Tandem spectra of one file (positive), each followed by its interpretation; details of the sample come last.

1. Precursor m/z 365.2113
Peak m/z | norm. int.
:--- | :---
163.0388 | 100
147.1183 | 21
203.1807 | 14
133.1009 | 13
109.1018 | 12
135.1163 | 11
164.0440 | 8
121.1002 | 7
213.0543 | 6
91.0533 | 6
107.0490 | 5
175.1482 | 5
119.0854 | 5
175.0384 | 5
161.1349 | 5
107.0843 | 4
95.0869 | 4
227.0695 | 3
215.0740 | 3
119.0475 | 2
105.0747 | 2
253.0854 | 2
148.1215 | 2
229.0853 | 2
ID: Composition C24H29O3+; not identified further. (p = 1.00). tR 6.5 min.
Annotated peaks: m/z 213.0543 C13H9O3+ | m/z 203.1807 C15H23+ | m/z 175.1482 C13H19+ | m/z 175.0384 C10H7O3+ | m/z 135.1163 C10H15+ | m/z 133.1009 C10H13+ | m/z 121.1002 C9H13+ | m/z 119.0854 C9H11+ | m/z 109.1018 C8H13+ | m/z 107.0490 C7H7O+ | m/z 91.0533 C7H7+

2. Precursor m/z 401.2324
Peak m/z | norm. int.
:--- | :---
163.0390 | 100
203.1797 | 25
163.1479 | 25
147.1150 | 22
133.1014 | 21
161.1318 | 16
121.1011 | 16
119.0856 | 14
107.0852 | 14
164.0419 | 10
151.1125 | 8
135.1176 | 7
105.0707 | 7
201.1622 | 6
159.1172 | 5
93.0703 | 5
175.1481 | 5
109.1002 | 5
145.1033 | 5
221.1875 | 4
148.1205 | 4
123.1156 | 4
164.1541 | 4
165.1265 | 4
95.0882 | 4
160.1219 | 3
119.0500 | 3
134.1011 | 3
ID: 7-[(2,6-dihydroxy-2,5,5,8a-tetramethyl-3,4,4a,6,7,8-hexahydro-1H-naphthalen-1-yl)methoxy]chromen-2-one, C24H32O5, [M+H]+, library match (level 2). SMILES CC1(O)CCC2C(C)(C)C(O)CCC2(C)C1COc1ccc2ccc(=O)oc2c1. tR 5.6 min.
Annotated peaks: m/z 203.1797 C15H23+ | m/z 163.1479 C12H19+ | m/z 161.1318 C12H17+ | m/z 151.1125 C10H15O+ | m/z 135.1176 C10H15+ | m/z 133.1014 C10H13+ | m/z 121.1011 C9H13+ | m/z 119.0856 C9H11+ | m/z 119.0500 C8H7O+ | m/z 109.1002 C8H13+ | m/z 107.0852 C8H11+ | m/z 105.0707 C8H9+ | m/z 93.0703 C7H9+

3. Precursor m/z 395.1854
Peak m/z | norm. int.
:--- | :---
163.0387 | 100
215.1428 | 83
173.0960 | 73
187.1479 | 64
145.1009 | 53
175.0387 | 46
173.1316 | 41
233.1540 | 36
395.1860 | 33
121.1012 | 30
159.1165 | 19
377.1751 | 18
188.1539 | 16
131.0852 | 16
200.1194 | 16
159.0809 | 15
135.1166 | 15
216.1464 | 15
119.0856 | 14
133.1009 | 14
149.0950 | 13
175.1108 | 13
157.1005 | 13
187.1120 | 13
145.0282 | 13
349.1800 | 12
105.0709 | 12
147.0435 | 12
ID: Composition C24H27O5+; not identified further. (p = 0.99). tR 6.3 min.
Structure candidates for C24H26O5 [M+H]+, most likely first: conferdione, CC1=CC(=O)C2C(C)(C)C(=O)CCC2(C)C1COc1ccc2ccc(=O)oc2c1 (0.10) | not listed (0.90)
Annotated peaks: m/z 395.1860 C24H27O5+ (precursor) | m/z 377.1751 C24H25O4+ | m/z 349.1800 C23H25O3+ | m/z 233.1540 C15H21O2+ | m/z 215.1428 C15H19O+ | m/z 200.1194 C14H16O+• | m/z 187.1479 C14H19+ | m/z 187.1120 C13H15O+ | m/z 175.1108 C12H15O+ | m/z 175.0387 C10H7O3+ | m/z 173.1316 C13H17+ | m/z 173.0960 C12H13O+ | m/z 159.1165 C12H15+ | m/z 159.0809 C11H11O+ | m/z 157.1005 C12H13+ | m/z 149.0950 C10H13O+ | m/z 147.0435 C9H7O2+ | m/z 145.1009 C11H13+ | m/z 145.0282 C9H5O2+ | m/z 135.1166 C10H15+ | m/z 133.1009 C10H13+ | m/z 131.0852 C10H11+ | m/z 121.1012 C9H13+ | m/z 119.0856 C9H11+ | m/z 105.0709 C8H9+

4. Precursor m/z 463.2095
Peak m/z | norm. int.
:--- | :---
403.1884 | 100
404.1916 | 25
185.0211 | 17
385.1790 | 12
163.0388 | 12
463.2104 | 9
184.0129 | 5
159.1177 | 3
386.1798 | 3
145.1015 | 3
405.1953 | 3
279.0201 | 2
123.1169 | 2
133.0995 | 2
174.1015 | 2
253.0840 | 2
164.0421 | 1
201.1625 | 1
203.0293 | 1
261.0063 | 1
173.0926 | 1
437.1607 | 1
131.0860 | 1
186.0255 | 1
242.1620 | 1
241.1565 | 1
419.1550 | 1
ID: Ion C26H32NaO6+, likely [M+Na]+ of C26H32O6; structure open. (p = 0.95). tR 6.9 min.
Annotated peaks: m/z 463.2104 C26H32NaO6+ (precursor) | m/z 403.1884 C24H28NaO4+ | m/z 185.0211 C9H6NaO3+

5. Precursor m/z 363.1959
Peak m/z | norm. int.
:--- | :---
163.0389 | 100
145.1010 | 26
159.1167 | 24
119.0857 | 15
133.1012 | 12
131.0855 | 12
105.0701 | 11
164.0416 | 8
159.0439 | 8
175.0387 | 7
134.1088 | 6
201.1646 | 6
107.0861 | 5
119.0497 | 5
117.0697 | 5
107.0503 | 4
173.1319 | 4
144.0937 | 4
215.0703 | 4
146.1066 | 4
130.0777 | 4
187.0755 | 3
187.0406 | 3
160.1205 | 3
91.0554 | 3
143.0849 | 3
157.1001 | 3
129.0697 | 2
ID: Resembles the [M+H-H2O]+ spectrum of 7-[(6-hydroxy-2,5,5,8a-tetramethyl-1,4,4a,6,7,8-hexahydronaphthalen-1-yl)methoxy]chromen-2-one (CC1=CCC2C(C)(C)C(O)CCC2(C)C1COc1ccc2ccc(=O)oc2c1, m/z 365.2111); the precursor differs by -H2. That gives C24H27O3+. The formula is firmer than the structure. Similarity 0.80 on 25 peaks. tR 6.9 min.
Annotated peaks: m/z 215.0703 C13H11O3+ | m/z 201.1646 C15H21+ | m/z 175.0387 C10H7O3+ | m/z 173.1319 C13H17+ | m/z 159.1167 C12H15+ | m/z 159.0439 C10H7O2+ | m/z 145.1010 C11H13+ | m/z 143.0849 C11H11+ | m/z 133.1012 C10H13+ | m/z 131.0855 C10H11+ | m/z 119.0857 C9H11+ | m/z 119.0497 C8H7O+ | m/z 117.0697 C9H9+ | m/z 107.0861 C8H11+ | m/z 105.0701 C8H9+

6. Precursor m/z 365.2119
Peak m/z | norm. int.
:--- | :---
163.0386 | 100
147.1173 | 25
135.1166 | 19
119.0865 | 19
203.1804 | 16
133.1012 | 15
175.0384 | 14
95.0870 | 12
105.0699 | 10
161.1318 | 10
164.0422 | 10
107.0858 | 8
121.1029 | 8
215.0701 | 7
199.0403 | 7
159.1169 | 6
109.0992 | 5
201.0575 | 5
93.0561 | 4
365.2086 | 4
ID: Composition C24H29O3+; not identified further. (p = 1.00). tR 5.7 min.
Annotated peaks: m/z 365.2086 C24H29O3+ (precursor) | m/z 215.0701 C13H11O3+ | m/z 203.1804 C15H23+ | m/z 175.0384 C10H7O3+ | m/z 161.1318 C12H17+ | m/z 159.1169 C12H15+ | m/z 147.1173 C11H15+ | m/z 135.1166 C10H15+ | m/z 133.1012 C10H13+ | m/z 119.0865 C9H11+ | m/z 107.0858 C8H11+ | m/z 105.0699 C8H9+

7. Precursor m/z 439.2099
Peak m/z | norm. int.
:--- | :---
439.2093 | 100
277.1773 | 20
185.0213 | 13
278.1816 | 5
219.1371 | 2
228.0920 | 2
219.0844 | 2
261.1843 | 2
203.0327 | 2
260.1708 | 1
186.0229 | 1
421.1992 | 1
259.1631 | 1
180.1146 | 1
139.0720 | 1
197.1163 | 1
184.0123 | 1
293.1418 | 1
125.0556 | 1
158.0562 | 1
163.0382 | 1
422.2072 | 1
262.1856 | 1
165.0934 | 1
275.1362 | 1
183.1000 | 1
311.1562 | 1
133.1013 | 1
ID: Ion C24H32NaO6+, likely [M+Na]+ of C24H32O6; structure open. (p = 0.96). tR 5.5 min.
Structure candidates for C24H32O6 [M+Na]+, most likely first: CC(=CCOc1ccc2ccc(=O)oc2c1)CC=CC(C)(O)CCC(O)C(C)(C)O (0.13) | not listed (0.87)
Annotated peaks: m/z 439.2093 C24H32NaO6+ (precursor) | m/z 421.1992 C24H30NaO5+ | m/z 277.1773 C15H26NaO3+ | m/z 261.1843 C17H25O2+ | m/z 219.1371 C14H19O2+ | m/z 219.0844 C7H16NaO6+ | m/z 197.1163 C11H17O3+ | m/z 185.0213 C9H6NaO3+ | m/z 139.0720 C6H12NaO2+

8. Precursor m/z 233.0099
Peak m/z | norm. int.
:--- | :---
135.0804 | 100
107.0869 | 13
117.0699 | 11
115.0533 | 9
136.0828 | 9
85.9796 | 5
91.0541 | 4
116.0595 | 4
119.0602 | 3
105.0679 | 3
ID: Not annotated. tR 5.1 min.

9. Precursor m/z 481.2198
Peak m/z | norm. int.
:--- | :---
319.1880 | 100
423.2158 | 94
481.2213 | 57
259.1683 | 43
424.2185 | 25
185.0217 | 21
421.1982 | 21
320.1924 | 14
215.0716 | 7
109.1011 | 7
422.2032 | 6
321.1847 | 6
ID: Ion C26H34NaO7+, likely [M+Na]+ of C26H34O7; structure open. (p = 0.97). tR 6.5 min.
Annotated peaks: m/z 481.2213 C26H34NaO7+ (precursor) | m/z 421.1982 C24H30NaO5+ | m/z 321.1847 C22H25O2+ | m/z 319.1880 C17H28NaO4+ | m/z 215.0716 C13H11O3+ | m/z 185.0217 C9H6NaO3+ | m/z 109.1011 C8H13+

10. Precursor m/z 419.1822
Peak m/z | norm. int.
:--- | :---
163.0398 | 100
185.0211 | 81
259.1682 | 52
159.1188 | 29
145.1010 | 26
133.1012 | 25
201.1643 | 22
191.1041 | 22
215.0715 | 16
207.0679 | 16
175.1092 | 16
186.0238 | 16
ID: Composition C24H28NaO5+; not identified further. Another ion of the same compound would help confirm this. (p = 0.93). tR 5.9 min.
Annotated peaks: m/z 215.0715 C13H11O3+ | m/z 201.1643 C15H21+ | m/z 191.1041 C10H16NaO2+ | m/z 185.0211 C9H6NaO3+ | m/z 175.1092 C10H16NaO+ | m/z 145.1010 C11H13+ | m/z 133.1012 C10H13+

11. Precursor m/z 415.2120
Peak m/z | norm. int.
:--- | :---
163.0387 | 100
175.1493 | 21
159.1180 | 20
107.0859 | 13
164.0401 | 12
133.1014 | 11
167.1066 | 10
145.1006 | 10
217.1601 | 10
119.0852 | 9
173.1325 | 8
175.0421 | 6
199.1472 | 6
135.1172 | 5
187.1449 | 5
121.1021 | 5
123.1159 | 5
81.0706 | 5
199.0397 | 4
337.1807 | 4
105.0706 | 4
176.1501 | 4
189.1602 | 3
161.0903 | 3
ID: Ion C24H31O6+, likely [M+H]+ of C24H30O6; structure open. (p = 0.80). tR 5.0 min.
Annotated peaks: m/z 337.1807 C22H25O3+ | m/z 199.1472 C15H19+ | m/z 199.0397 C12H7O3+ | m/z 173.1325 C13H17+ | m/z 167.1066 C10H15O2+ | m/z 145.1006 C11H13+ | m/z 135.1172 C10H15+ | m/z 133.1014 C10H13+ | m/z 123.1159 C9H15+ | m/z 121.1021 C9H13+ | m/z 119.0852 C9H11+ | m/z 107.0859 C8H11+ | m/z 105.0706 C8H9+ | m/z 81.0706 C6H9+

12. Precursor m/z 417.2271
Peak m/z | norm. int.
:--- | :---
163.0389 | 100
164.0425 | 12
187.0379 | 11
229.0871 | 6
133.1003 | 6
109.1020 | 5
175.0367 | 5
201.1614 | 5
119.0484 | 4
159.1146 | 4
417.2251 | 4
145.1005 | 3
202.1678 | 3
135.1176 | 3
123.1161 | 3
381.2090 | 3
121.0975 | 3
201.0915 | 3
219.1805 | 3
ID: Ion C24H33O6+, likely [M+H]+ of C24H32O6; structure open. (p = 0.95). tR 4.8 min.
Structure candidates for C24H32O6 [M+H]+, most likely first: CC(=CCOc1ccc2ccc(=O)oc2c1)CC=CC(C)(O)CCC(O)C(C)(C)O (0.13) | CC(=CC(O)CC(C)=CCOc1ccc2ccc(=O)oc2c1)CCC(O)C(C)(C)O (in silico) (0.04) | not listed (0.83)
Annotated peaks: m/z 417.2251 C24H33O6+ (precursor) | m/z 229.0871 C14H13O3+ | m/z 187.0379 C11H7O3+ | m/z 133.1003 C10H13+ | m/z 109.1020 C8H13+

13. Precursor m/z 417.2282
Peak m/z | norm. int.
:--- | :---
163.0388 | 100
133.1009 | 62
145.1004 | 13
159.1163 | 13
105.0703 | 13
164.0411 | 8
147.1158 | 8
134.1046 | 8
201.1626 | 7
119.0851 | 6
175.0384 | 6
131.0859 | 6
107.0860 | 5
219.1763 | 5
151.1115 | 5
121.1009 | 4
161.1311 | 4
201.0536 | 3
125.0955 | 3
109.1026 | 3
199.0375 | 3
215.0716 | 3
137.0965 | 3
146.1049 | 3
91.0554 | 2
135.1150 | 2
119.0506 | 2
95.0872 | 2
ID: Ion C24H33O6+, likely [M+H]+ of C24H32O6; structure open. (p = 0.94). tR 5.4 min.
Structure candidates for C24H32O6 [M+H]+, most likely first: CC(=CCOc1ccc2ccc(=O)oc2c1)CC=CC(C)(O)CCC(O)C(C)(C)O (0.13) | CC(=CC(O)CC(C)=CCOc1ccc2ccc(=O)oc2c1)CCC(O)C(C)(C)O (in silico) (0.04) | not listed (0.83)
Annotated peaks: m/z 201.1626 C15H21+ | m/z 175.0384 C10H7O3+ | m/z 159.1163 C12H15+ | m/z 151.1115 C10H15O+ | m/z 147.1158 C11H15+ | m/z 145.1004 C11H13+ | m/z 133.1009 C10H13+ | m/z 131.0859 C10H11+ | m/z 121.1009 C9H13+ | m/z 119.0851 C9H11+ | m/z 107.0860 C8H11+ | m/z 105.0703 C8H9+

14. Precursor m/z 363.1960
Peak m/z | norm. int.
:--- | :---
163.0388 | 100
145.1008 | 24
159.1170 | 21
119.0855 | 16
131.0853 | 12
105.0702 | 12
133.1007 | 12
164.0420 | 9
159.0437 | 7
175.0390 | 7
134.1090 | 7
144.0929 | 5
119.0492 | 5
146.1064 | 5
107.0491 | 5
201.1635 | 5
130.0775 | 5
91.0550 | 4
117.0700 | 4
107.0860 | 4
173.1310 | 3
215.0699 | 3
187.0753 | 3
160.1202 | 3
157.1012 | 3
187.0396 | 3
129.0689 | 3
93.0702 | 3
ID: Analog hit: 7-[(6-hydroxy-2,5,5,8a-tetramethyl-1,4,4a,6,7,8-hexahydronaphthalen-1-yl)methoxy]chromen-2-one | CC1=CCC2C(C)(C)C(O)CCC2(C)C1COc1ccc2ccc(=O)oc2c1 | [M+H-H2O]+ | delta -2.0157 | -H2. Ion formula C24H27O3+. The formula is firmer than the structure. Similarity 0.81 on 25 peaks. tR 6.1 min.
Annotated peaks: m/z 215.0699 C13H11O3+ | m/z 201.1635 C15H21+ | m/z 175.0390 C10H7O3+ | m/z 159.1170 C12H15+ | m/z 159.0437 C10H7O2+ | m/z 145.1008 C11H13+ | m/z 133.1007 C10H13+ | m/z 131.0853 C10H11+ | m/z 119.0855 C9H11+ | m/z 119.0492 C8H7O+ | m/z 117.0700 C9H9+ | m/z 107.0860 C8H11+ | m/z 107.0491 C7H7O+ | m/z 105.0702 C8H9+ | m/z 93.0702 C7H9+ | m/z 91.0550 C7H7+

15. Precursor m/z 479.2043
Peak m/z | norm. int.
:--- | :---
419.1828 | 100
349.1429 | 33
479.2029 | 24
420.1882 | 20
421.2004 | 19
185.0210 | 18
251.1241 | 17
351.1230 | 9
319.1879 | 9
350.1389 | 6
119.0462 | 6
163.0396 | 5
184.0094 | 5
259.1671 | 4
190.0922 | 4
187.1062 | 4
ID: Ion C26H32NaO7+, likely [M+Na]+ of C26H32O7; structure open. (p = 0.92). tR 5.9 min.
Annotated peaks: m/z 479.2029 C26H32NaO7+ (precursor) | m/z 419.1828 C24H28NaO5+ | m/z 351.1230 C21H19O5+ | m/z 259.1671 C15H24NaO2+ | m/z 251.1241 C12H20NaO4+ | m/z 185.0210 C9H6NaO3+ | m/z 119.0462 C6H8NaO+

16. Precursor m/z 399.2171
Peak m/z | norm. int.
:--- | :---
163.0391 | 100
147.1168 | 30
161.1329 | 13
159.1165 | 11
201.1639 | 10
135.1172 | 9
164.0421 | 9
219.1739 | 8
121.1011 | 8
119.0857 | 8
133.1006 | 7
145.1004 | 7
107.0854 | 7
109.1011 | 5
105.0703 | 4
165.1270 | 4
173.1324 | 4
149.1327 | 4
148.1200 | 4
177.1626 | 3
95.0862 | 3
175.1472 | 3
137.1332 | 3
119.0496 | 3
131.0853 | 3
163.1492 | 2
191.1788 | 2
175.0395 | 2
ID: Ion C24H31O5+, likely [M+H]+ of C24H30O5; structure open. (p = 0.94). tR 5.9 min.
Structure candidates for C24H30O5 [M+H]+, most likely first: Gumosin, CC1(O)C=CC2C(C)(C)C(O)CCC2(C)C1COc1ccc2ccc(=O)oc2c1 (0.05) | C=C(C)C(CCC(C)=CCCC(C)=CCOc1ccc2ccc(=O)oc2c1)OO (0.04) | CC(=CCCC(C)=CCOc1ccc2ccc(=O)oc2c1)CC=CC(C)(C)OO (0.04) | not listed (0.87)
Annotated peaks: m/z 219.1739 C15H23O+ | m/z 201.1639 C15H21+ | m/z 161.1329 C12H17+ | m/z 159.1165 C12H15+ | m/z 147.1168 C11H15+ | m/z 145.1004 C11H13+ | m/z 135.1172 C10H15+ | m/z 133.1006 C10H13+ | m/z 121.1011 C9H13+ | m/z 119.0857 C9H11+ | m/z 109.1011 C8H13+ | m/z 107.0854 C8H11+ | m/z 105.0703 C8H9+

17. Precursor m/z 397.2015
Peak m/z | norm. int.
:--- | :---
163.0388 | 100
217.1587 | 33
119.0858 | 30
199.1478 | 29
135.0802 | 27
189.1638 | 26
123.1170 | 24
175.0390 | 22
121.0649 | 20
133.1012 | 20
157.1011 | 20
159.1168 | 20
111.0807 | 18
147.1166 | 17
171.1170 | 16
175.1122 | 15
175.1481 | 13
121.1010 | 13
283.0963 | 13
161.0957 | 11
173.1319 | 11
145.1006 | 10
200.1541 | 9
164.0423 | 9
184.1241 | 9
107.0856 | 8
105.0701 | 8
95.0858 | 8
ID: Composition C24H29O5+; not identified further. (p = 0.98). tR 5.8 min.
Annotated peaks: m/z 283.0963 C17H15O4+ | m/z 217.1587 C15H21O+ | m/z 199.1478 C15H19+ | m/z 189.1638 C14H21+ | m/z 175.1481 C13H19+ | m/z 175.1122 C12H15O+ | m/z 175.0390 C10H7O3+ | m/z 173.1319 C13H17+ | m/z 171.1170 C13H15+ | m/z 161.0957 C11H13O+ | m/z 159.1168 C12H15+ | m/z 157.1011 C12H13+ | m/z 147.1166 C11H15+ | m/z 145.1006 C11H13+ | m/z 135.0802 C9H11O+ | m/z 133.1012 C10H13+ | m/z 123.1170 C9H15+ | m/z 121.1010 C9H13+ | m/z 121.0649 C8H9O+ | m/z 119.0858 C9H11+ | m/z 111.0807 C7H11O+ | m/z 107.0856 C8H11+ | m/z 105.0701 C8H9+ | m/z 95.0858 C7H11+

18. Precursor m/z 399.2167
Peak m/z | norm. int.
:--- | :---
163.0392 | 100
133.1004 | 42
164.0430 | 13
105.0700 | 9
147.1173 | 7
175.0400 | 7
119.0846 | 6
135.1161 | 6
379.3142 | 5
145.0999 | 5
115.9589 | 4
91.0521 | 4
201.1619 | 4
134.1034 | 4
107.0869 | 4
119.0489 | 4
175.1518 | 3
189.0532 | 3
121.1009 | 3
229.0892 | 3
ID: Ion C24H31O5+, likely [M+H]+ of C24H30O5; structure open. Class: Coumarins and derivatives. (p = 0.93). tR 6.8 min.
Structure candidates for C24H30O5 [M+H]+, most likely first: Gumosin, CC1(O)C=CC2C(C)(C)C(O)CCC2(C)C1COc1ccc2ccc(=O)oc2c1 (0.05) | C=C(C)C(CCC(C)=CCCC(C)=CCOc1ccc2ccc(=O)oc2c1)OO (0.04) | CC(=CCCC(C)=CCOc1ccc2ccc(=O)oc2c1)CC=CC(C)(C)OO (0.04) | not listed (0.87)
Annotated peaks: m/z 175.0400 C10H7O3+ | m/z 147.1173 C11H15+ | m/z 135.1161 C10H15+ | m/z 133.1004 C10H13+ | m/z 119.0846 C9H11+ | m/z 105.0700 C8H9+

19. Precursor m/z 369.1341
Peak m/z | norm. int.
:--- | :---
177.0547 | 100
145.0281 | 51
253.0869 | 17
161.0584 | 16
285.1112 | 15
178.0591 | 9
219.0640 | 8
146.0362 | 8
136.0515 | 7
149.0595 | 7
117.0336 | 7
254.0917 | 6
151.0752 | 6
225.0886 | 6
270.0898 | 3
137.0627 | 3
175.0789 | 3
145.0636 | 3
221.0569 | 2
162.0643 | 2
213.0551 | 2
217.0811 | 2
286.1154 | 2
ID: Level 2: curcumin | C21H20O6 | [M+H]+ | COc1cc(C=CC(=O)CC(=O)C=Cc2ccc(O)c(OC)c2)ccc1O The spectrum does not separate it from COc1cc(C=CC(=O)C=C(O)C=Cc2ccc(O)c(OC)c2)ccc1O. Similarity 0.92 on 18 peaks. tR 6.2 min.
Annotated peaks: m/z 285.1112 C17H17O4+ | m/z 253.0869 C16H13O3+ | m/z 219.0640 C12H11O4+ | m/z 213.0551 C13H9O3+ | m/z 177.0547 C10H9O3+ | m/z 151.0752 C9H11O2+ | m/z 149.0595 C9H9O2+ | m/z 145.0281 C9H5O2+ | m/z 117.0336 C8H5O+

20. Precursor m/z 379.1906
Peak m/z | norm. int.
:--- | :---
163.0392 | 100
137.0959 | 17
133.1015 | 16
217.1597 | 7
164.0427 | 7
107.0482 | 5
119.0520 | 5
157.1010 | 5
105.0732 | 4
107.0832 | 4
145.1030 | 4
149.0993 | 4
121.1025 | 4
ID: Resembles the [M+H-H2O]+ spectrum of 7-[(6-hydroxy-2,5,5,8a-tetramethyl-1,4,4a,6,7,8-hexahydronaphthalen-1-yl)methoxy]chromen-2-one (CC1=CCC2C(C)(C)C(O)CCC2(C)C1COc1ccc2ccc(=O)oc2c1, m/z 365.2111); the precursor differs by +O -H2. Ion formula C24H27O4+. The scaffold is a hypothesis. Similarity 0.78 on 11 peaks. tR 5.3 min.
Annotated peaks: m/z 217.1597 C15H21O+ | m/z 137.0959 C9H13O+ | m/z 133.1015 C10H13+ | m/z 107.0482 C7H7O+

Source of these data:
Source given for the study: food metagenome
Mass spectrometer: maXis
Method: dilution 10x
Material: hing powder
Dataset: GFOP - subsets - Qemistree
Keywords: food, global foodomics
Repository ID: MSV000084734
